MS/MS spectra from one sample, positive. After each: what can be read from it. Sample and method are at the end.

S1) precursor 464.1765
85.0289:467[C4H5O2+] 87.0086:51[C3H3O3+] 97.0287:280[C5H5O2+] 105.0185:539[C3H5O4+] 109.0285:281[C6H5O2+] 127.0389:999[C6H7O3+] 135.1174:53[C10H15+] 145.0493:583[C6H9O4+] 153.0900:52 159.0287:142[C6H7O5+] 163.0752:908[C10H11O2+] 181.0856:960[C10H13O3+] 199.0960:490[C10H15O4+] 213.0396:134[C9H9O6+] 231.0495:240[C9H11O7+] 238.9438:56 333.9352:55 337.2513:98 337.2857:84 411.1274:186[C19H23O10+ (2 H2O + NH3 lost)] 417.0856:55 429.1382:261[C19H25O11+ (H2O + NH3 lost)]
Annotation: C19H30NO12+; most likely C19H26O12 as [M+NH4]+. No structure assigned. (p = 0.99). tR 289 s.
Chance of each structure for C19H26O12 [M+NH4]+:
- CC1CCC2C(C(=O)O)=COC(OC3OC(COC(=O)CC(=O)O)C(O)C(O)C3O)C12 (in silico): 0.09
- Cc1cc(OC2OC(COC(=O)CC(=O)O)C(O)C(O)C2O)c(C(CO)CO)cc1O (in silico): 0.04
- not listed: 0.87

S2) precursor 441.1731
193.1201:66[C10H18NaO2+] 201.0362:66[C6H10NaO6+] 203.0521:67[C6H12NaO6+] 245.0628:36[C8H14NaO7+] 261.1824:42[C15H26NaO2+] 263.1978:119[C15H28NaO2+] 289.0512:61 355.1725:141[C16H28NaO7+ (C3H2O3 lost)] 397.1827:856[C18H30NaO8+ (CO2 lost)] 441.1725:999[C19H30NaO10+ (precursor)]
Annotation: C19H30NaO10+; most likely C19H30O10 as [M+Na]+. No structure assigned. (p = 0.97). tR 292 s.

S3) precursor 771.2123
53.9894:46 55.8919:44 175.0389:190[C10H7O3+] 207.0647:999[C11H11O4+] 249.0746:65 272.2301:57 313.0688:71 337.0717:129[C19H13O6+] 367.0785:95 385.0905:131[C20H17O8+] 391.0817:75[C22H15O7+] 403.1018:138[C20H19O9+] 427.1018:226[C22H19O9+] 441.1160:57 451.7962:68 526.2521:78 681.1838:80[C34H33O15+ (C3H6O3 lost)] 729.9960:78
Annotation: The ion is C37H39O18+. Likely class: Flavonoids. (p = 1.00). tR 293 s.

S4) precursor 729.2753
111.0442:55[C6H7O2+] 153.0544:999[C8H9O3+] 161.0597:61[C10H9O2+] 167.0703:209[C9H11O3+] 175.0753:51[C11H11O2+] 179.0701:93[C10H11O3+] 187.0756:84[C12H11O2+] 216.0776:98 229.0857:78[C14H13O3+] 251.1058:70[C17H15O2+] 276.0769:58 279.1016:87[C18H15O3+] 291.1001:61 307.0963:580[C19H15O4+] 309.1118:100[C19H17O4+] 319.0957:159[C20H15O4+] 321.1114:67[C20H17O4+] 323.1277:122[C20H19O4+] 337.3125:52 339.1219:928[C20H19O5+] 341.1379:68[C20H21O5+] 351.1221:299[C21H19O5+]
Annotation: The ion is C37H45O15+. (p = 0.92). tR 297 s.

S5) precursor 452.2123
67.0548:94[C5H7+] 81.0340:83[C5H5O+] 81.0704:381[C6H9+] 85.0288:250[C4H5O2+] 93.0702:999[C7H9+] 95.0858:426[C7H11+] 97.0288:149[C5H5O2+] 105.0185:167[C3H5O4+] 107.0857:349[C8H11+] 109.0286:136[C6H5O2+] 109.1013:302[C8H13+] 123.1169:180[C9H15+] 127.0390:547[C6H7O3+] 127.1116:367[C8H15O+] 135.1167:964[C10H15+] 137.1324:256[C10H17+] 145.0493:189[C6H9O4+] 151.1118:84[C10H15O+] 159.0291:105[C6H7O5+] 169.1221:375[C10H17O2+] 231.0495:122[C9H11O7+] 417.1746:188[C19H29O10+ (H2O + NH3 lost)]
Annotation: C19H34NO11+; most likely C19H30O11 as [M+NH4]+. No structure assigned. (p = 0.98). tR 297 s.

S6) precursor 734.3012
81.0340:45[C5H5O+] 137.0595:999[C8H9O2+] 161.0596:69[C10H9O2+] 175.0751:253[C11H11O2+] 187.0755:53[C12H11O2+] 189.0903:56[C12H13O2+] 205.0856:224[C12H13O3+] 217.0855:111[C13H13O3+] 235.0970:83[C13H15O4+] 487.1753:46
Annotation: C36H48NO15+; most likely C36H44O15 as [M+NH4]+. No structure assigned. (p = 0.99). tR 298 s.

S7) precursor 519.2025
137.0595:999[C8H9O2+] 151.0751:76[C9H11O2+] 161.0591:150[C10H9O2+] 163.0392:69[C9H7O3+] 175.0749:136[C11H11O2+] 177.0544:115[C10H9O3+] 270.2819:69 283.0967:77[C17H15O4+] 297.1107:129 309.1117:79[C19H17O4+] 315.0990:82 321.1116:185[C20H17O4+] 335.1263:191 347.1264:311[C22H19O4+] 365.1386:305[C22H21O5+] 377.1365:166 395.1489:203[C23H23O6+] 430.1405:104[C26H22O6+•] 448.1494:825 461.1584:152[C27H25O7+ (C3H6O lost)] 483.1797:99[C30H27O6+ (2 H2O lost)] 501.1895:293[C30H29O7+ (H2O lost)]
Annotation: The ion is C30H31O8+. (p = 0.95). tR 299 s.

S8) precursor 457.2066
85.0289:80[C4H5O2+] 127.0391:80[C6H7O3+] 137.0963:85[C9H13O+] 149.1325:42[C11H17+] 151.1116:300[C10H15O+] 165.1276:126[C11H17O+] 193.1582:69[C13H21O+] 209.1533:999[C13H21O2+]
Annotation: The ion is C22H33O10+. (p = 0.97). tR 303 s.

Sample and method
Organism or sample type: Cymbopogon citratus
Acquired on: Orbitrap Fusion
Material: stem
Setting: botanical garden, adult live plants
Study: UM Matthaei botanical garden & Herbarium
Tags: Plant peptides
Repository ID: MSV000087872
